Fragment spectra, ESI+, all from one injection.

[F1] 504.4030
121.0996:7 135.1144:6 137.1326:10 147.1151:6 149.1319:12 161.1298:6 177.0543:6 189.1671:7 197.1531:6 [C12H21O2+] 211.1682:20 [C13H23O2+] 231.2110:29 351.3015:7 393.3478:10 [C29H45+] 427.3546:80 [C29H47O2+ (C2H7NO2 lost)] 428.3579:9 441.3692:100 [C30H49O2+ (CH5NO2 lost)] 442.3732:21 455.3505:29 [C30H47O3+ (CH7NO lost)] 469.3625:64 [C31H49O3+ (H2O + NH3 lost)] 470.3719:11 [C31H50O3+•] 487.3748:65 [C31H51O4+ (NH3 lost)] 488.3767:7
-> Ion formula C31H54NO4+; adduct and structure open. Elutes at 879 s.

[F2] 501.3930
95.0849:11 [C7H11+] 109.0996:11 [C8H13+] 121.1004:11 135.1162:9 147.1152:10 149.1317:14 161.1325:12 175.1453:13 189.1631:20 [C14H21+] 191.1783:100 [C14H23+] 203.1783:21 [C15H23+] 205.1922:10 217.1947:15 249.1821:11 [C16H25O2+] 383.3267:21 407.3618:9 423.3591:38 441.3705:97 [C30H49O2+ (C2H4O2 lost)] 442.3714:15 483.3833:15 485.3566:13 501.3922:46 [C32H53O4+ (precursor)]
-> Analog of Oleanolic acid 3-acetate (CC(=O)OC1CCC2(C)C(CCC3(C)C2CC=C2C4CC(C)(C)CCC4(C(=O)O)CCC23C)C1(C)C); mass difference +2.0157, +H2. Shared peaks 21, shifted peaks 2. Formula C32H52O4, [M+H]+. Treat the relationship as a lead only. Elutes at 880 s.

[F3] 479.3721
85.1005:17 [C6H13+] 89.0596:34 113.1307:11 [C8H17+] 141.1638:12 151.0735:30 [C9H11O2+] 153.0529:18 [C8H9O3+] 165.0913:22 237.1471:11 [C14H21O3+] 251.1621:19 [C15H23O3+] 265.1760:24 279.1982:26 293.2090:15 [C18H29O3+] 307.2244:18 [C19H31O3+] 321.2401:22 [C20H33O3+] 335.2574:16 [C21H35O3+] 391.3202:27 403.3548:100 [C27H47O2+ (C2H4O3 lost)] 419.3498:80 [C27H47O3+ (C2H4O2 lost)] 420.3471:12 445.3603:12 461.3599:33 [C29H49O4+ (H2O lost)] 479.3678:94 [C29H51O5+ (precursor)]
-> Ion formula C29H51O5+; adduct and structure open. Elutes at 881 s.

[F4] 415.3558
95.0845:4 [C7H11+] 97.0984:7 111.1190:5 123.1158:3 [C9H15+] 125.1317:5 [C9H17+] 149.0948:4 [C10H13O+] 159.1172:3 175.1116:5 185.1268:3 189.1244:3 203.1394:4 217.1563:8 [C15H21O+] 229.1538:4 243.1714:3 [C17H23O+] 257.1833:4 271.2029:5 [C19H27O+] 343.2968:8 [C24H39O+ (C4H8O lost)] 369.3538:3 379.3310:7 [C28H43+ (2 H2O lost)] 397.3430:47 [C28H45O+ (H2O lost)] 398.3468:9 415.3547:100 [C28H47O2+ (precursor)]
-> Ion formula C28H47O2+; adduct and structure open. Elutes at 882 s.
Chance of each structure for C28H46O2 [M+H]+: CC(C)C(C)C=CC(C)C1CCC2C3CCC4CC(O)CCC4(C)C3C(=O)CC12C (0.13); CC(C)CCCC(C)C1CCC2C3CCC4C5(CO5)C(=O)CCC4(C)C3CCC12C (0.08); CC(C)C(C)CCC(C)C1CCC2C3=CC4OC45CC(O)CCC5(C)C3CCC21C (0.04); not listed (0.75)

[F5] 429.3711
95.0852:5 [C7H11+] 97.1011:3 107.0836:4 121.1019:5 123.1173:3 133.1002:4 135.1199:3 149.1295:4 159.1145:5 253.1942:4 275.2658:4 369.3176:5 384.3346:13 [C27H44O+•] 385.3398:4 394.3582:23 [C29H46+•] 395.3589:8 397.3431:72 [C28H45O+ (CH4O lost)] 398.3500:15 [C28H46O+•] 411.3535:11 412.3669:100 [C29H48O+•] 413.3668:21 429.3663:28 [C29H49O2+ (precursor)]
-> Ion C29H49O2+, likely [M+H]+ of C29H48O2; structure open. Elutes at 889 s.
Chance of each structure for C29H48O2 [M+H]+: 1alpha-Hydroxyvitamin D5, C=C1C(=CC=C2CCCC3(C)C2CCC3C(C)CCC(CC)C(C)C)CC(O)CC1O (0.18); 6alpha-hydroxystigmast-4-en-3-one, CCC(CCC(C)C1CCC2C3CC(O)C4=CC(=O)CCC4(C)C3CCC12C)C(C)C (0.04); not listed (0.78)

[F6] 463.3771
71.0846:1 [C5H11+] 85.0999:2 [C6H13+] 111.1159:2 [C8H15+] 127.0744:11 [C7H11O2+] 135.0797:1 139.0744:12 [C8H11O2+] 167.0687:3 [C9H11O3+] 175.1438:1 177.0924:2 195.1043:1 195.1161:2 [C15H15+] 195.1235:1 301.2874:2 [C22H37+] 319.2970:4 [C22H39O+] 347.3280:4 [C24H43O+] 403.3543:1 [C27H47O2+ (C2H4O2 lost)] 417.3653:3 445.3639:30 [C29H49O3+ (H2O lost)] 445.4293:2 446.3669:6 447.4008:6 463.3745:100 [C29H51O4+ (precursor)]
-> Ion formula probably C29H51O4+. Elutes at 890 s.
Chance of each structure for C29H50O4 [M+H]+: Alpha-Tocospiro A, CC(=O)C1(O)C(C)=C(C)C(=O)C12CCC(C)(CCCC(C)CCCC(C)CCCC(C)C)O2 (0.23); CC(=O)C12OC(C)(CCCC(C)CCCC(C)CCCC(C)C)CCC1(O)C(=O)C(C)=C2C (0.07); CC1=C(C)C(=O)C2(C)OC(C)(CCCC(C)CCCC(C)CCCC(C)C)CCC2(O)C1=O (0.05); CC1=C(C)C(=O)C2(CCC(C)(O)CCCC(C)CCCC(C)CCCC(C)C)OC2(C)C1=O (0.05); CC1=C(C)C(=O)C2(CCC(C)(CCCC(C)CCCC(C)CCCC(C)C)O2)C(C)(O)C1=O (0.05); not listed (0.55)

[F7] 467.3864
109.1004:26 [C8H13+] 123.1152:10 [C9H15+] 133.1028:11 137.1314:12 [C10H17+] 161.1329:13 187.1458:9 [C14H19+] 189.1616:18 [C14H21+] 191.1788:23 [C14H23+] 203.1798:20 217.1935:24 [C16H25+] 229.1948:23 255.2050:11 269.2233:43 [C20H29+] 283.2390:11 [C21H31+] 289.2136:11 [C19H29O2+] 297.2536:10 329.2444:43 [C22H33O2+] 330.2486:10 357.2743:11 [C24H37O2+] 407.3639:77 [C30H47+ (C2H4O2 lost)] 408.3656:19 467.3825:100 [C32H51O2+ (precursor)]
-> Ion formula C32H51O2+; adduct and structure open. Elutes at 891 s.

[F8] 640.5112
95.0855:9 [C7H11+] 107.0865:8 109.1011:7 [C8H13+] 133.1003:7 135.1173:7 159.1174:7 201.1615:7 [C15H21+] 219.1734:9 [C15H23O+] 227.1263:100 [C12H19O4+] 239.2298:7 257.1858:11 267.1588:29 [C18H21NO+•] 275.1980:60 [C18H27O2+] 313.2718:89 [C19H37O3+] 314.2740:13 331.2248:7 [C21H31O3+] 349.2357:78 [C21H33O4+] 350.2403:9 483.3666:12 [C28H51O6+] 587.4631:56 [C37H63O5+ (2 H2O + NH3 lost)] 588.4728:9 605.4652:14
-> Ion formula C37H70NO7+; adduct and structure open. Elutes at 894 s.

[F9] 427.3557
95.0841:4 [C7H11+] 109.0988:5 121.1002:14 135.1156:7 137.1322:43 [C10H17+] 151.1461:4 [C11H19+] 161.1317:4 177.1625:4 [C13H21+] 179.1416:11 [C12H19O+] 181.1212:4 [C11H17O2+] 191.1785:5 [C14H23+] 197.1514:19 [C12H21O2+] 205.1935:16 [C15H25+] 209.1550:4 221.1499:4 231.2089:87 [C17H27+] 232.2123:10 245.2238:18 [C18H29+] 275.1986:10 [C18H27O2+] 289.2097:3 367.3322:4 [C27H43+ (C2H4O2 lost)] 427.3529:100 [C29H47O2+ (precursor)]
-> Ion formula C29H47O2+; adduct and structure open. Elutes at 896 s.

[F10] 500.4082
191.1788:7 [C14H23+] 217.1580:3 217.1909:3 277.1773:9 [C17H25O3+] 405.3484:7 [C30H45+ (C2H9NO3 lost)] 423.3590:26 [C30H47O+ (C2H7NO2 lost)] 424.3613:5 465.3707:10 [C32H49O2+ (H2O + NH3 lost)] 466.3715:2 483.3797:100 [C32H51O3+ (NH3 lost)] 484.3814:21 500.4054:23 [C32H54NO3+ (precursor)]
-> Ion C32H54NO3+, likely [M+NH4]+ of C32H50O3; structure open. Elutes at 896 s.

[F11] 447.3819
145.1008:4 [C11H13+] 147.1170:4 157.1008:7 [C12H13+] 159.1160:8 [C12H15+] 171.1161:3 [C13H15+] 173.1311:6 [C13H17+] 175.1105:5 [C12H15O+] 185.1293:4 221.2244:3 [C16H29+] 239.1781:3 [C18H23+] 253.1935:3 295.2391:3 317.2826:4 383.3631:9 [C28H47+ (CH2O2 + H2O lost)] 393.3478:60 [C29H45+ (3 H2O lost)] 394.3514:14 395.3622:4 411.3591:100 [C29H47O+ (2 H2O lost)] 412.3617:24 413.3735:6 429.3684:21 [C29H49O2+ (H2O lost)] 430.3728:4
-> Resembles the [M+H]+ spectrum of cholestan-6-oxo-3,5-diol (LMST01010126) (CC(C)CCCC(C)C1CCC2C3CC(=O)C4(O)CC(O)CCC4(C)C3CCC12C, m/z 419.3520); the precursor differs by +C2H4. (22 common, 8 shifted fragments) So [M+H]+ of C29H50O3. The link is tentative. Elutes at 897 s.

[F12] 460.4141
95.0853:14 [C7H11+] 109.0991:15 123.1165:10 [C9H15+] 135.1181:5 149.1322:15 163.1465:14 [C12H19+] 177.1622:6 [C13H21+] 189.1625:10 [C14H21+] 205.1566:30 [C14H21O+] 205.1934:24 [C15H25+] 207.1732:14 [C14H23O+] 217.1937:7 [C16H25+] 219.2098:100 [C16H27+] 220.2114:12 401.3402:6 [C27H45O2+ (C3H9N lost)] 407.3639:22 [C30H47+ (2 H2O + NH3 lost)] 408.3673:5 425.3737:59 [C30H49O+ (H2O + NH3 lost)] 426.3757:13 443.3842:84 [C30H51O2+ (NH3 lost)] 444.3889:19 460.4111:45 [C30H54NO2+ (precursor)]
-> Ion formula C30H54NO2+; adduct and structure open. Elutes at 898 s.

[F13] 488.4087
137.1323:7 [C10H17+] 149.1325:2 151.1442:4 191.1775:19 [C14H23+] 192.1817:6 193.1891:4 203.1777:3 205.1893:3 217.1971:2 219.1712:3 221.1874:3 243.2092:2 261.2186:10 [C18H29O+] 393.3489:8 [C29H45+ (C2H9NO3 lost)] 411.3584:100 [C29H47O+ (C2H7NO2 lost)] 412.3627:18 427.3811:9 428.3813:4 453.3727:2 471.3806:44 [C31H51O3+ (NH3 lost)] 472.3849:12 488.4058:3 [C31H54NO3+ (precursor)]
-> Ion formula C31H54NO3+; adduct and structure open. Elutes at 900 s.

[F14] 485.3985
109.1004:5 [C8H13+] 127.1101:4 133.0995:5 135.1148:5 147.1147:5 149.1313:6 163.1469:4 189.1618:5 [C14H21+] 191.1784:76 [C14H23+] 192.1820:7 201.1622:5 [C15H21+] 203.1778:12 [C15H23+] 205.1935:4 [C15H25+] 217.1935:21 [C16H25+] 233.1882:6 [C16H25O+] 235.2040:10 [C16H27O+] 407.3643:9 [C30H47+ (C2H6O3 lost)] 424.3637:4 425.3750:100 [C30H49O+ (C2H4O2 lost)] 426.3782:19 467.3839:4 485.3956:21 [C32H53O3+ (precursor)]
-> Ion formula C32H53O3+; adduct and structure open. Elutes at 901 s.

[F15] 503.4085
95.0842:7 [C7H11+] 109.0999:8 [C8H13+] 135.1145:6 149.1315:10 161.1319:6 189.1623:8 [C14H21+] 191.1777:70 [C14H23+] 192.1788:6 203.1779:13 [C15H23+] 205.1920:11 217.1934:21 [C16H25+] 219.1000:75 [C13H15O3+] 221.1893:6 [C15H25O+] 233.1899:9 235.2042:8 [C16H27O+] 407.3630:13 [C30H47+ (C2H8O4 lost)] 408.3617:5 425.3736:100 [C30H49O+ (C2H6O3 lost)] 426.3762:21 443.3838:40 [C30H51O2+ (C2H4O2 lost)] 444.3824:7 485.3984:16
-> Ion formula C32H55O4+; adduct and structure open. Elutes at 903 s.

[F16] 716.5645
121.1018:3 227.1274:2 272.2587:3 282.2772:4 536.4982:34 [C34H66NO3+] 537.5010:7 554.5093:100 [C34H68NO4+] 555.5128:23 571.4653:2 572.4677:9 573.4713:4
-> Lipid HexCer 34:0;O4 (C40H79NO10, [M+H-H2O]+); chains and positions are not fixed. Elutes at 904 s.

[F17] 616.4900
95.0840:12 [C7H11+] 109.1003:42 [C8H13+] 119.0843:10 [C9H11+] 135.1168:24 137.1301:13 147.1151:11 149.1304:18 159.1149:11 [C12H15+] 161.1317:13 187.1444:14 189.1630:24 [C14H21+] 191.1767:79 203.1774:23 [C15H23+] 205.1929:16 [C15H25+] 217.1941:29 [C16H25+] 299.2705:45 [C22H35+] 301.2866:32 [C22H37+] 325.2863:70 [C24H37+] 343.2936:25 407.3657:85 [C30H47+] 441.3699:100 [C30H49O2+] 442.3764:15 [C30H50O2+•]
-> Ion C38H66NO5+, likely [M+NH4]+ of C38H62O5; structure open. Elutes at 907 s.

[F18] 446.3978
81.0698:2 95.0843:4 [C7H11+] 109.0992:2 121.1007:3 147.1174:2 157.0992:4 [C12H13+] 159.1192:2 175.1085:2 271.2039:3 383.3631:5 [C28H47+ (CH5NO2 lost)] 384.3383:4 393.3468:20 [C29H45+ (2 H2O + NH3 lost)] 394.3535:5 395.3629:3 397.3431:9 [C28H45O+ (CH7NO lost)] 411.3575:46 [C29H47O+ (H2O + NH3 lost)] 412.3658:42 [C29H48O+•] 413.3712:8 428.3598:5 429.3683:100 [C29H49O2+ (NH3 lost)] 430.3709:19 446.3919:5 [C29H52NO2+ (precursor)]
-> Ion C29H52NO2+, likely [M+NH4]+ of C29H48O2; structure open. Elutes at 909 s.

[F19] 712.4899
81.0684:3 95.0852:2 105.0690:2 121.0989:3 133.1003:2 135.1135:3 147.1202:3 149.1306:4 160.1042:2 163.1521:2 243.2094:3 261.2190:11 [C18H29O+] 263.2327:5 317.2429:3 335.2586:4 337.2685:5 417.2243:2 571.4688:2 596.4691:4 597.4820:100 598.4840:24 695.4644:2
-> Ion formula C39H71NO8P+; adduct and structure open. Elutes at 910 s.

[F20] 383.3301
95.0855:10 [C7H11+] 109.1011:6 [C8H13+] 119.0843:14 [C9H11+] 133.0996:8 135.1146:9 137.1308:6 [C10H17+] 147.1149:9 149.1307:18 159.1146:7 161.1305:20 175.1463:36 [C13H19+] 179.1404:6 189.1620:11 [C14H21+] 191.1771:53 [C14H23+] 192.1793:6 193.1570:12 [C13H21O+] 201.1618:8 [C15H21+] 203.1780:11 [C15H23+] 205.1914:6 217.1921:10 365.3166:24 [C27H41+ (H2O lost)] 383.3267:100 [C27H43O+ (precursor)]
-> Ion formula C27H43O+; adduct and structure open. Elutes at 917 s.

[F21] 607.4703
95.0854:14 [C7H11+] 107.0839:9 [C8H11+] 109.0996:15 [C8H13+] 121.1006:12 135.1161:14 147.1160:8 149.1300:12 161.1299:10 163.1463:7 [C12H19+] 175.1463:11 [C13H19+] 189.1619:20 [C14H21+] 191.1778:100 [C14H23+] 192.1815:10 203.1774:15 [C15H23+] 205.1934:8 [C15H25+] 217.1924:13 [C16H25+] 233.1861:9 299.2706:13 [C22H35+] 383.3265:8 [C27H43O+] 423.3564:16 441.3679:54 [C30H49O2+] 442.3728:8
-> Ion formula C40H63O4+; adduct and structure open. Class: Prenol lipids. Elutes at 917 s.

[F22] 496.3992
87.0440:7 [C4H7O2+] 95.0837:9 109.0979:8 111.1150:9 [C8H15+] 121.1005:10 135.1150:6 137.1317:8 [C10H17+] 155.0683:32 [C8H11O3+] 163.1484:16 177.1617:14 [C13H21+] 191.1782:11 [C14H23+] 221.2237:8 [C16H29+] 317.3174:72 [C23H41+] 318.3210:11 335.3267:100 [C23H43O+] 336.3289:15 353.3382:73 [C23H45O2+] 354.3412:7 419.3472:56 [C27H47O3+ (C2H7NO2 lost)] 420.3516:8 461.3580:13 [C29H49O4+ (H2O + NH3 lost)] 479.3685:16 [C29H51O5+ (NH3 lost)]
-> Ion C29H54NO5+, likely [M+NH4]+ of C29H50O5; structure open. Elutes at 918 s.

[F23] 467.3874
95.0841:11 [C7H11+] 109.1009:15 [C8H13+] 123.1144:10 135.1152:13 137.1312:9 [C10H17+] 149.1316:11 161.1310:13 189.1611:20 191.1774:21 [C14H23+] 203.1760:18 217.1939:39 [C16H25+] 229.1944:15 [C17H25+] 249.1821:8 [C16H25O2+] 255.2063:12 269.2239:19 [C20H29+] 283.2396:11 [C21H31+] 289.2124:12 [C19H29O2+] 297.2526:10 329.2417:23 407.3636:70 [C30H47+ (C2H4O2 lost)] 408.3658:14 467.3837:100 [C32H51O2+ (precursor)]
-> Ion formula C32H51O2+; adduct and structure open. Elutes at 919 s.

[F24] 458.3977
95.0840:12 [C7H11+] 109.1005:20 [C8H13+] 121.0995:8 123.1151:7 [C9H15+] 143.1052:9 [C8H15O2+] 149.1306:8 167.1050:7 [C10H15O2+] 191.1773:17 [C14H23+] 203.1770:17 [C15H23+] 205.1931:34 [C15H25+] 211.1658:6 217.1936:17 [C16H25+] 219.2079:8 [C16H27+] 223.1664:11 [C14H23O2+] 231.2083:10 [C17H27+] 245.2244:8 [C18H29+] 249.1815:9 [C16H25O2+] 299.2694:10 [C22H35+] 313.2871:8 [C23H37+] 423.3565:17 [C30H47O+ (H2O + NH3 lost)] 441.3673:100 [C30H49O2+ (NH3 lost)] 442.3716:25
-> Ion formula C30H52NO2+; adduct and structure open. Elutes at 921 s.

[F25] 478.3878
95.0824:2 111.1147:3 125.1302:4 166.0485:17 [C8H8NO3+] 173.0955:5 [C12H13O+] 184.0587:13 [C8H10NO4+] 187.1087:4 193.0850:5 [C11H13O3+] 205.1165:2 317.3171:3 335.3257:11 383.3238:8 397.3435:3 401.3389:15 [C27H45O2+ (C2H7NO2 lost)] 419.3455:5 425.3357:5 [C29H45O2+ (2 H2O + NH3 lost)] 443.3471:32 [C29H47O3+ (H2O + NH3 lost)] 444.3515:7 461.3579:100 [C29H49O4+ (NH3 lost)] 462.3622:21
-> Ion formula C29H52NO4+; adduct and structure open. Elutes at 922 s.

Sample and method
Organism: Euphorbia lagascae
Mass spectrometer: maXis
Method: LC-MS/MS reverse phase C18, ESI positive, qTOF maXis II
Setting: botanical garden greenhouse
Material: whole plant, pooled specimens
Extract: ethyl acetate then acetonitrile
Dataset: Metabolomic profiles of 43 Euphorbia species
